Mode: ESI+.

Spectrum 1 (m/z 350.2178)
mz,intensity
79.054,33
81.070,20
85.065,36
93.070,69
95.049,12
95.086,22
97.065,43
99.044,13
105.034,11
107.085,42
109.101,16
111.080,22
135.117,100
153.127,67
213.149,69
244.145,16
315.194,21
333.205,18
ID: C16H32NO7+; most likely C16H28O7 as [M+NH4]+. No structure assigned. (p = 0.91). RT = 3.8 min.
Peak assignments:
m/z 79.054 C6H7+
m/z 81.070 C6H9+
m/z 85.065 C5H9O+
m/z 93.070 C7H9+
m/z 95.049 C6H7O+
m/z 95.086 C7H11+
m/z 97.065 C6H9O+
m/z 99.044 C5H7O2+
m/z 105.034 C7H5O+
m/z 107.085 C8H11+
m/z 109.101 C8H13+
m/z 111.080 C7H11O+
m/z 135.117 C10H15+
m/z 153.127 C10H17O+ (loss of C6H15NO6)
m/z 213.149 C12H21O3+ (loss of C4H11NO4)

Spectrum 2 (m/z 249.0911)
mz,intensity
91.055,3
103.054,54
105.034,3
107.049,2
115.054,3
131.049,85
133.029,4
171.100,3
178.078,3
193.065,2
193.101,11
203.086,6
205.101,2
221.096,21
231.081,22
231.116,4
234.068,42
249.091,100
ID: Composition C17H13O2+; not identified further. (p = 1.00). RT = 3.8 min.
Peak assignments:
m/z 103.054 C8H7+ (loss of C9H6O2)
m/z 131.049 C9H7O+ (loss of C8H6O)
m/z 133.029 C8H5O2+ (loss of C9H8)
m/z 193.101 C15H13+ (loss of C2O2)
m/z 203.086 C16H11+ (loss of CH2O2)
m/z 221.096 C16H13O+ (loss of CO)
m/z 231.081 C17H11O+ (loss of H2O)
m/z 234.068 C16H10O2+•
m/z 249.091 precursor

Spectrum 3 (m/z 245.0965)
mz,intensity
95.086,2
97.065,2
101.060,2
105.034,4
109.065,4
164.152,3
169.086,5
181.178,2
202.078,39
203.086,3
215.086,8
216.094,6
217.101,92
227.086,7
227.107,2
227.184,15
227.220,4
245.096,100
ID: Composition C18H13O+; not identified further. (p = 1.00). RT = 3.8 min.
Peak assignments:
m/z 105.034 C7H5O+ (loss of C11H8)
m/z 202.078 C16H10+•
m/z 215.086 C17H11+ (loss of CH2O)
m/z 217.101 C17H13+ (loss of CO)
m/z 227.086 C18H11+ (loss of H2O)
m/z 245.096 precursor

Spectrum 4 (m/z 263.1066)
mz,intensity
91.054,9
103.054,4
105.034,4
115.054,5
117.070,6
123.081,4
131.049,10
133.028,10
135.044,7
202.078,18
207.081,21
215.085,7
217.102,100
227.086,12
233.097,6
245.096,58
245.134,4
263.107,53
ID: Composition C18H15O2+; not identified further. (p = 1.00). RT = 3.8 min.
Peak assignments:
m/z 91.054 C7H7+ (loss of C11H8O2)
m/z 103.054 C8H7+ (loss of C10H8O2)
m/z 115.054 C9H7+ (loss of C9H8O2)
m/z 117.070 C9H9+ (loss of C9H6O2)
m/z 131.049 C9H7O+ (loss of C9H8O)
m/z 133.028 C8H5O2+ (loss of C10H10)
m/z 135.044 C8H7O2+ (loss of C10H8)
m/z 202.078 C16H10+•
m/z 207.081 C15H11O+ (loss of C3H4O)
m/z 215.085 C17H11+ (loss of CH4O2)
m/z 217.102 C17H13+ (loss of CH2O2)
m/z 227.086 C18H11+ (loss of 2 H2O)
m/z 233.097 C17H13O+ (loss of CH2O)
m/z 245.096 C18H13O+ (loss of H2O)
m/z 263.107 precursor

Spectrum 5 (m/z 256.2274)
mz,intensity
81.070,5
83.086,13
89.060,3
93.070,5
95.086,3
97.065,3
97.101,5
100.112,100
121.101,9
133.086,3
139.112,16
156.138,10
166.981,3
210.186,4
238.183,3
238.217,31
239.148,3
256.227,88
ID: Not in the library, but it fragments like 3-hydroxynonanoyl amylamine (CCCCCCC(O)CC(=O)NCCCCC) offset by +12.0000 = +C. (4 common, 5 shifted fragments) So [M+H]+ of C15H29NO2. The link is tentative. RT = 3.8 min.
Peak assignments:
m/z 81.070 C6H9+ (loss of C9H21NO2)
m/z 83.086 C6H11+ (loss of C9H19NO2)
m/z 93.070 C7H9+ (loss of C8H21NO2)
m/z 95.086 C7H11+ (loss of C8H19NO2)
m/z 97.065 C6H9O+ (loss of C9H21NO)
m/z 97.101 C7H13+ (loss of C8H17NO2)
m/z 100.112 C6H14N+ (loss of C9H16O2)
m/z 121.101 C9H13+ (loss of C6H17NO2)
m/z 139.112 C9H15O+ (loss of C6H15NO)
m/z 156.138 C9H18NO+ (loss of C6H12O)
m/z 238.217 C15H28NO+ (loss of H2O)
m/z 256.227 precursor

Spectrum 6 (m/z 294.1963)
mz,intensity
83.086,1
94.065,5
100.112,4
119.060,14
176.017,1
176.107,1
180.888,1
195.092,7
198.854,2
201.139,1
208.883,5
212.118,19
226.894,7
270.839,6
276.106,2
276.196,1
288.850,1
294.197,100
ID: C19H24N3+; most likely C19H23N3 as [M+H]+. No structure assigned. (p = 0.98). RT = 3.8 min.
Peak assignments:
m/z 83.086 C6H11+
m/z 94.065 C6H8N+
m/z 100.112 C6H14N+ (loss of C13H10N2)
m/z 119.060 C7H7N2+ (loss of C12H17N)
m/z 195.092 C13H11N2+ (loss of C6H13N)
m/z 201.139 C13H17N2+ (loss of C6H7N)
m/z 212.118 C13H14N3+ (loss of C6H10)
m/z 294.197 precursor

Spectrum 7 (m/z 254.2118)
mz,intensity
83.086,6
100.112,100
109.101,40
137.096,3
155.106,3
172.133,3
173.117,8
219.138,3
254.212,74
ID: Composition C15H28NO2+; not identified further. (p = 0.99). RT = 3.9 min.
Peak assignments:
m/z 83.086 C6H11+ (loss of C9H17NO2)
m/z 100.112 C6H14N+ (loss of C9H14O2)
m/z 109.101 C8H13+ (loss of C7H15NO2)
m/z 254.212 precursor

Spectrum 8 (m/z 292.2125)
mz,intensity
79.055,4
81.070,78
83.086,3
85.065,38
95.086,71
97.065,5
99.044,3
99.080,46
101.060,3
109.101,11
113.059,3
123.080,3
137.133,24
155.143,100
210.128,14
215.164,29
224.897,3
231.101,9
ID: C14H30NO5+; most likely C14H26O5 as [M+NH4]+. No structure assigned. (p = 0.90). RT = 3.9 min.
Peak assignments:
m/z 81.070 C6H9+
m/z 85.065 C5H9O+
m/z 95.086 C7H11+ (loss of C7H19NO5)
m/z 97.065 C6H9O+ (loss of C8H21NO4)
m/z 99.080 C6H11O+ (loss of C8H19NO4)
m/z 109.101 C8H13+ (loss of C6H17NO5)
m/z 137.133 C10H17+ (loss of C4H13NO5)
m/z 155.143 C10H19O+ (loss of C4H11NO4)
m/z 215.164 C12H23O3+ (loss of C2H7NO2)

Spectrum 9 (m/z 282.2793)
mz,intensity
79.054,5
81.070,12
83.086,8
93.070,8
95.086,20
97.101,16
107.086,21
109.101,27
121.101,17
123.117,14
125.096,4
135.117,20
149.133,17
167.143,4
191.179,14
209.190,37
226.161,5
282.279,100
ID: Composition C18H36NO+; not identified further. (p = 0.98). RT = 3.9 min.
Peak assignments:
m/z 79.054 C6H7+
m/z 81.070 C6H9+
m/z 83.086 C6H11+ (loss of C12H25NO)
m/z 93.070 C7H9+ (loss of C11H27NO)
m/z 95.086 C7H11+ (loss of C11H25NO)
m/z 97.101 C7H13+ (loss of C11H23NO)
m/z 107.086 C8H11+ (loss of C10H25NO)
m/z 109.101 C8H13+ (loss of C10H23NO)
m/z 121.101 C9H13+ (loss of C9H23NO)
m/z 123.117 C9H15+ (loss of C9H21NO)
m/z 125.096 C8H13O+ (loss of C10H23N)
m/z 135.117 C10H15+ (loss of C8H21NO)
m/z 149.133 C11H17+ (loss of C7H19NO)
m/z 167.143 C11H19O+ (loss of C7H17N)
m/z 209.190 C14H25O+ (loss of C4H11N)
m/z 282.279 precursor

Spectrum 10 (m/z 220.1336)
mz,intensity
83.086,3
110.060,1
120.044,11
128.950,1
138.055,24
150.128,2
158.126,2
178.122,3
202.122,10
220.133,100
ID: C13H18NO2+; most likely C13H17NO2 as [M+H]+. No structure assigned. (p = 0.95). RT = 3.9 min.
Peak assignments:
m/z 83.086 C6H11+ (loss of C7H7NO2)
m/z 120.044 C7H6NO+ (loss of C6H12O)
m/z 138.055 C7H8NO2+ (loss of C6H10)
m/z 150.128 C10H16N+ (loss of C3H2O2)
m/z 178.122 C11H16NO+ (loss of C2H2O)
m/z 202.122 C13H16NO+ (loss of H2O)
m/z 220.133 precursor

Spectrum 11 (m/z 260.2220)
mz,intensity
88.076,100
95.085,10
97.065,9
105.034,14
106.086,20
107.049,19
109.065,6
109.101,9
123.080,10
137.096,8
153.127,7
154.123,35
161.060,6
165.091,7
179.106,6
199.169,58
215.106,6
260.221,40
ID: Composition C14H30NO3+; not identified further. Likely class: Fatty Acyls. (p = 1.00). RT = 3.9 min.
Peak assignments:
m/z 88.076 C4H10NO+ (loss of C10H20O2)
m/z 95.085 C7H11+ (loss of C7H19NO3)
m/z 97.065 C6H9O+ (loss of C8H21NO2)
m/z 106.086 C4H12NO2+ (loss of C10H18O)
m/z 107.049 C7H7O+ (loss of C7H23NO2)
m/z 109.065 C7H9O+ (loss of C7H21NO2)
m/z 109.101 C8H13+ (loss of C6H17NO3)
m/z 137.096 C9H13O+ (loss of C5H17NO2)
m/z 199.169 C12H23O2+ (loss of C2H7NO)
m/z 260.221 precursor

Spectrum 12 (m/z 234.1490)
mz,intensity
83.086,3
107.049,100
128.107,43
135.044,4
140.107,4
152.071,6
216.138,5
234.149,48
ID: Composition C14H20NO2+; not identified further. (p = 0.99). RT = 3.9 min.
Peak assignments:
m/z 107.049 C7H7O+ (loss of C7H13NO)
m/z 128.107 C7H14NO+ (loss of C7H6O)
m/z 140.107 C8H14NO+ (loss of C6H6O)
m/z 152.071 C8H10NO2+ (loss of C6H10)
m/z 216.138 C14H18NO+ (loss of H2O)
m/z 234.149 precursor

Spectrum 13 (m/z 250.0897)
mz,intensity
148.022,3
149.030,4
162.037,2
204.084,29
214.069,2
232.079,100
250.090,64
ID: C13H16NO2S+; most likely C13H15NO2S as [M+H]+. No structure assigned. Likely class: Benzothiazoles. (p = 0.99). RT = 4.0 min.
Candidates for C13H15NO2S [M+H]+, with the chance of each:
0.19 6-(1,3-benzothiazol-2-yl)hexanoic acid, O=C(O)CCCCCc1nc2ccccc2s1 (in silico)
0.81 not listed
Peak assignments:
m/z 204.084 C12H14NS+ (loss of CH2O2)
m/z 232.079 C13H14NOS+ (loss of H2O)
m/z 250.090 precursor

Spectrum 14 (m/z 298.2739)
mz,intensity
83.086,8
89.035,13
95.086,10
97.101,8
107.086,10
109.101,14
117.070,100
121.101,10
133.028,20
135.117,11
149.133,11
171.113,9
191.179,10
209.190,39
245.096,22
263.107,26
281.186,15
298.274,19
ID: Composition C18H36NO2+; not identified further. (p = 0.91). RT = 4.0 min.
Peak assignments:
m/z 83.086 C6H11+
m/z 95.086 C7H11+
m/z 97.101 C7H13+
m/z 107.086 C8H11+ (loss of C10H25NO2)
m/z 109.101 C8H13+ (loss of C10H23NO2)
m/z 117.070 C9H9+ (loss of C9H27NO2)
m/z 121.101 C9H13+ (loss of C9H23NO2)
m/z 135.117 C10H15+ (loss of C8H21NO2)
m/z 149.133 C11H17+ (loss of C7H19NO2)
m/z 209.190 C14H25O+ (loss of C4H11NO)
m/z 298.274 precursor

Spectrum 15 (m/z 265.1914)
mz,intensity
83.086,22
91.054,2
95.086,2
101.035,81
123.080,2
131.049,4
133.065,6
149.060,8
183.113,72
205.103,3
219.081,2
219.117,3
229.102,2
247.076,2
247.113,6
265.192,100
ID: Composition C15H25N2O2+; not identified further. (p = 0.97). RT = 4.0 min.
Peak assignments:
m/z 83.086 C6H11+ (loss of C9H14N2O2)
m/z 101.035 C3H5N2O2+ (loss of C12H20)
m/z 131.049 C9H7O+ (loss of C6H18N2O)
m/z 133.065 C9H9O+ (loss of C6H16N2O)
m/z 149.060 C9H9O2+ (loss of C6H16N2)
m/z 183.113 C9H15N2O2+ (loss of C6H10)
m/z 265.192 precursor

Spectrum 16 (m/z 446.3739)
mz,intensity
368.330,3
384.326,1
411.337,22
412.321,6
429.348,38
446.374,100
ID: Composition C27H48N3O2+; not identified further. (p = 0.99). RT = 4.0 min.
Peak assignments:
m/z 411.337 C27H43N2O+ (loss of H2O + NH3)
m/z 429.348 C27H45N2O2+ (loss of NH3)
m/z 446.374 precursor

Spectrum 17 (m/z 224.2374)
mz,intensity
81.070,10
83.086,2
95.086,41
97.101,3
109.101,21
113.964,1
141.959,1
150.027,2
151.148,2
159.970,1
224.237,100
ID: Composition C15H30N+; not identified further. (p = 1.00). RT = 4.0 min.
Peak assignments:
m/z 81.070 C6H9+ (loss of C9H21N)
m/z 83.086 C6H11+ (loss of C9H19N)
m/z 95.086 C7H11+ (loss of C8H19N)
m/z 97.101 C7H13+ (loss of C8H17N)
m/z 109.101 C8H13+ (loss of C7H17N)
m/z 151.148 C11H19+ (loss of C4H11N)
m/z 224.237 precursor

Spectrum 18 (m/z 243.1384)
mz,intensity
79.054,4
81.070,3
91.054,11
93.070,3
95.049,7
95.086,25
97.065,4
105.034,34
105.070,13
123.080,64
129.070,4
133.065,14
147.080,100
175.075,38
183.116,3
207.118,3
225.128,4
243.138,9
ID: Composition C16H19O2+; not identified further. (p = 0.91). RT = 4.0 min.
Peak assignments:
m/z 91.054 C7H7+ (loss of C9H12O2)
m/z 95.049 C6H7O+ (loss of C10H12O)
m/z 95.086 C7H11+ (loss of C9H8O2)
m/z 105.034 C7H5O+ (loss of C9H14O)
m/z 105.070 C8H9+ (loss of C8H10O2)
m/z 133.065 C9H9O+ (loss of C7H10O)
m/z 147.080 C10H11O+ (loss of C6H8O)
m/z 175.075 C11H11O2+ (loss of C5H8)
m/z 243.138 precursor

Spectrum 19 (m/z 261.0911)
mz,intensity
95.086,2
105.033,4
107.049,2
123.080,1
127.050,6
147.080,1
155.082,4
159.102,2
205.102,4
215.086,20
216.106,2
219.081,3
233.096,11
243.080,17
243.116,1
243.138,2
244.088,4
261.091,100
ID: Composition C18H13O2+; not identified further. (p = 0.99). RT = 4.0 min.
Peak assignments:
m/z 105.033 C7H5O+ (loss of C11H8O)
m/z 107.049 C7H7O+ (loss of C11H6O)
m/z 205.102 C16H13+ (loss of C2O2)
m/z 215.086 C17H11+ (loss of CH2O2)
m/z 219.081 C16H11O+ (loss of C2H2O)
m/z 233.096 C17H13O+ (loss of CO)
m/z 243.080 C18H11O+ (loss of H2O)
m/z 244.088 C18H12O+•
m/z 261.091 precursor

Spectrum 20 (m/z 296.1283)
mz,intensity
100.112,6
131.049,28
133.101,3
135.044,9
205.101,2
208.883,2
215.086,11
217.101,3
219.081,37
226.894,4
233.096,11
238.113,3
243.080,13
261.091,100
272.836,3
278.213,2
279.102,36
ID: Composition C18H18NO3+; not identified further. (p = 1.00). RT = 4.1 min.
Peak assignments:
m/z 131.049 C9H7O+ (loss of C9H11NO2)
m/z 135.044 C8H7O2+ (loss of C10H11NO)
m/z 215.086 C17H11+ (loss of CH7NO3)
m/z 219.081 C16H11O+ (loss of C2H7NO2)
m/z 233.096 C17H13O+ (loss of CH5NO2)
m/z 243.080 C18H11O+ (loss of 2 H2O + NH3)
m/z 261.091 C18H13O2+ (loss of H2O + NH3)
m/z 279.102 C18H15O3+ (loss of NH3)

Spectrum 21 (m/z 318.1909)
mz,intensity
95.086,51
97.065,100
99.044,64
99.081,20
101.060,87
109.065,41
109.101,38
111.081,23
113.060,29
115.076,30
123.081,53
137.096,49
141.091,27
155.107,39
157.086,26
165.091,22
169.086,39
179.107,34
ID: C15H28NO6+; most likely C15H24O6 as [M+NH4]+. No structure assigned. (p = 0.90). RT = 4.1 min.
Peak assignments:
m/z 95.086 C7H11+
m/z 97.065 C6H9O+
m/z 99.044 C5H7O2+
m/z 99.081 C6H11O+
m/z 101.060 C5H9O2+
m/z 109.065 C7H9O+
m/z 109.101 C8H13+
m/z 111.081 C7H11O+
m/z 113.060 C6H9O2+
m/z 115.076 C6H11O2+
m/z 137.096 C9H13O+ (loss of C6H15NO5)
m/z 141.091 C8H13O2+ (loss of C7H15NO4)
m/z 155.107 C9H15O2+ (loss of C6H13NO4)
m/z 157.086 C8H13O3+ (loss of C7H15NO3)
m/z 165.091 C10H13O2+ (loss of C5H15NO4)
m/z 169.086 C9H13O3+ (loss of C6H15NO3)

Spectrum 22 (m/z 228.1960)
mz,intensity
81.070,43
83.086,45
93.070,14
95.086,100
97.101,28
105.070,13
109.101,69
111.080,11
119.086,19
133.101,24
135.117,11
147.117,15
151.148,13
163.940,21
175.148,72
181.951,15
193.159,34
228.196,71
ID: Composition C13H26NO2+; not identified further. (p = 1.00). RT = 4.1 min.
Peak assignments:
m/z 81.070 C6H9+ (loss of C7H17NO2)
m/z 83.086 C6H11+ (loss of C7H15NO2)
m/z 93.070 C7H9+ (loss of C6H17NO2)
m/z 95.086 C7H11+ (loss of C6H15NO2)
m/z 97.101 C7H13+ (loss of C6H13NO2)
m/z 105.070 C8H9+ (loss of C5H17NO2)
m/z 109.101 C8H13+ (loss of C5H13NO2)
m/z 111.080 C7H11O+ (loss of C6H15NO)
m/z 119.086 C9H11+ (loss of C4H15NO2)
m/z 133.101 C10H13+ (loss of C3H13NO2)
m/z 135.117 C10H15+ (loss of C3H11NO2)
m/z 147.117 C11H15+ (loss of C2H11NO2)
m/z 151.148 C11H19+ (loss of C2H7NO2)
m/z 175.148 C13H19+ (loss of 2 H2O + NH3)
m/z 193.159 C13H21O+ (loss of H2O + NH3)
m/z 228.196 precursor

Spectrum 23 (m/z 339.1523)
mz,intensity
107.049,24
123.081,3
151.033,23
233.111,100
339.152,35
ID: C20H23N2OS+; most likely C20H22N2OS as [M+H]+. No structure assigned. (p = 0.98). RT = 4.1 min.
Peak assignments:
m/z 107.049 C7H7O+
m/z 151.033 C7H7N2S+ (loss of C13H16O)
m/z 233.111 C13H17N2S+ (loss of C7H6O)
m/z 339.152 precursor

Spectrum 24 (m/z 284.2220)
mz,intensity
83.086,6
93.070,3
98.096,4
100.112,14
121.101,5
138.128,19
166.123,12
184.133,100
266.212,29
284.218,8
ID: C16H30NO3+; most likely C16H29NO3 as [M+H]+. No structure assigned. Likely class: Fatty Acyls. (p = 0.97). RT = 4.1 min.
Candidates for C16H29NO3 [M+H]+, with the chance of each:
0.19 O=C(O)CCCCCCCCC(=O)NC1CCCCC1 (in silico)
0.81 not listed
Peak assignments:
m/z 83.086 C6H11+
m/z 98.096 C6H12N+ (loss of C10H18O3)
m/z 100.112 C6H14N+ (loss of C10H16O3)
m/z 121.101 C9H13+ (loss of C7H17NO3)
m/z 138.128 C9H16N+ (loss of C7H14O3)
m/z 166.123 C10H16NO+ (loss of C6H14O2)
m/z 184.133 C10H18NO2+ (loss of C6H12O)
m/z 266.212 C16H28NO2+ (loss of H2O)

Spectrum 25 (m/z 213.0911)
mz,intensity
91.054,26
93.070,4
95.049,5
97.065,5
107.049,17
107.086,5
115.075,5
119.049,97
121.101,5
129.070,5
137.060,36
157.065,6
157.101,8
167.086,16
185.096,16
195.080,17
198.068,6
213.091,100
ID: Composition C14H13O2+; not identified further. (p = 1.00). RT = 4.1 min.
Peak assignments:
m/z 91.054 C7H7+ (loss of C7H6O2)
m/z 93.070 C7H9+ (loss of C7H4O2)
m/z 95.049 C6H7O+ (loss of C8H6O)
m/z 97.065 C6H9O+ (loss of C8H4O)
m/z 107.049 C7H7O+ (loss of C7H6O)
m/z 119.049 C8H7O+ (loss of C6H6O)
m/z 129.070 C10H9+ (loss of C4H4O2)
m/z 137.060 C8H9O2+ (loss of C6H4)
m/z 157.065 C11H9O+ (loss of C3H4O)
m/z 157.101 C12H13+ (loss of C2O2)
m/z 167.086 C13H11+ (loss of CH2O2)
m/z 185.096 C13H13O+ (loss of CO)
m/z 195.080 C14H11O+ (loss of H2O)
m/z 213.091 precursor

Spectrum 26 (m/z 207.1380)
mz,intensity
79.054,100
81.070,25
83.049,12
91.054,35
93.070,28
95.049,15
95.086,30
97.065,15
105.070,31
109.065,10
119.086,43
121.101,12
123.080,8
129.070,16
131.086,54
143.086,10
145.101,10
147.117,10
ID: Composition C13H19O2+; not identified further. (p = 1.00). RT = 4.1 min.
Peak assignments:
m/z 79.054 C6H7+ (loss of C7H12O2)
m/z 81.070 C6H9+ (loss of C7H10O2)
m/z 83.049 C5H7O+ (loss of C8H12O)
m/z 91.054 C7H7+ (loss of C6H12O2)
m/z 93.070 C7H9+ (loss of C6H10O2)
m/z 95.049 C6H7O+ (loss of C7H12O)
m/z 95.086 C7H11+ (loss of C6H8O2)
m/z 97.065 C6H9O+ (loss of C7H10O)
m/z 105.070 C8H9+ (loss of C5H10O2)
m/z 109.065 C7H9O+ (loss of C6H10O)
m/z 119.086 C9H11+ (loss of C4H8O2)
m/z 121.101 C9H13+ (loss of C4H6O2)
m/z 129.070 C10H9+ (loss of C3H10O2)
m/z 131.086 C10H11+ (loss of C3H8O2)
m/z 143.086 C11H11+ (loss of C2H8O2)
m/z 145.101 C11H13+ (loss of C2H6O2)
m/z 147.117 C11H15+ (loss of C2H4O2)

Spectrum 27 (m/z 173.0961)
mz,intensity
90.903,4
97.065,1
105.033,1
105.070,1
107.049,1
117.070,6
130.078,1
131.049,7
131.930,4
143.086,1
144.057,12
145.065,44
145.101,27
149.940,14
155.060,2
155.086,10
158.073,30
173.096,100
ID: Composition C12H13O+; not identified further. (p = 1.00). RT = 4.2 min.
Peak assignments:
m/z 117.070 C9H9+ (loss of C3H4O)
m/z 131.049 C9H7O+ (loss of C3H6)
m/z 144.057 C10H8O+•
m/z 145.065 C10H9O+ (loss of C2H4)
m/z 145.101 C11H13+ (loss of CO)
m/z 155.086 C12H11+ (loss of H2O)
m/z 158.073 C11H10O+•
m/z 173.096 precursor

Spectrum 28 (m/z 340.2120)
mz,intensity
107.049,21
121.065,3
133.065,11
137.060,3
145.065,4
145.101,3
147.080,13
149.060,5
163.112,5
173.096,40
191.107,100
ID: Composition C18H30NO5+; not identified further. (p = 0.97). RT = 4.2 min.
Peak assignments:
m/z 107.049 C7H7O+
m/z 133.065 C9H9O+
m/z 147.080 C10H11O+ (loss of C8H19NO4)
m/z 149.060 C9H9O2+ (loss of C9H21NO3)
m/z 163.112 C11H15O+ (loss of C7H15NO4)
m/z 173.096 C12H13O+ (loss of C6H17NO4)
m/z 191.107 C12H15O2+ (loss of C6H15NO3)

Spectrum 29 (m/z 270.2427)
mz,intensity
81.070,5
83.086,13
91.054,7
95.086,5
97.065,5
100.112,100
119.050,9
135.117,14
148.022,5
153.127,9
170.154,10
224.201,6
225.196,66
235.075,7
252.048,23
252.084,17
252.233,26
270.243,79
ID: Composition C16H32NO2+; not identified further. (p = 0.98). RT = 4.2 min.
Peak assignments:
m/z 81.070 C6H9+ (loss of C10H23NO2)
m/z 83.086 C6H11+ (loss of C10H21NO2)
m/z 91.054 C7H7+ (loss of C9H25NO2)
m/z 95.086 C7H11+ (loss of C9H21NO2)
m/z 97.065 C6H9O+ (loss of C10H23NO)
m/z 100.112 C6H14N+ (loss of C10H18O2)
m/z 135.117 C10H15+ (loss of C6H17NO2)
m/z 153.127 C10H17O+ (loss of C6H15NO)
m/z 170.154 C10H20NO+ (loss of C6H12O)
m/z 224.201 C14H26NO+ (loss of C2H6O)
m/z 252.233 C16H30NO+ (loss of H2O)
m/z 270.243 precursor

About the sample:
Organism or sample type: Marinobacter
Instrument: Q Exactive
Preparation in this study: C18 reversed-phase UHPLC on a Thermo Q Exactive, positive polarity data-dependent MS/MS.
Sample metadata: treatment: iron 3 mM
Data set: Bacterial inhibitory zone exp 20190118
Tags: bacteria
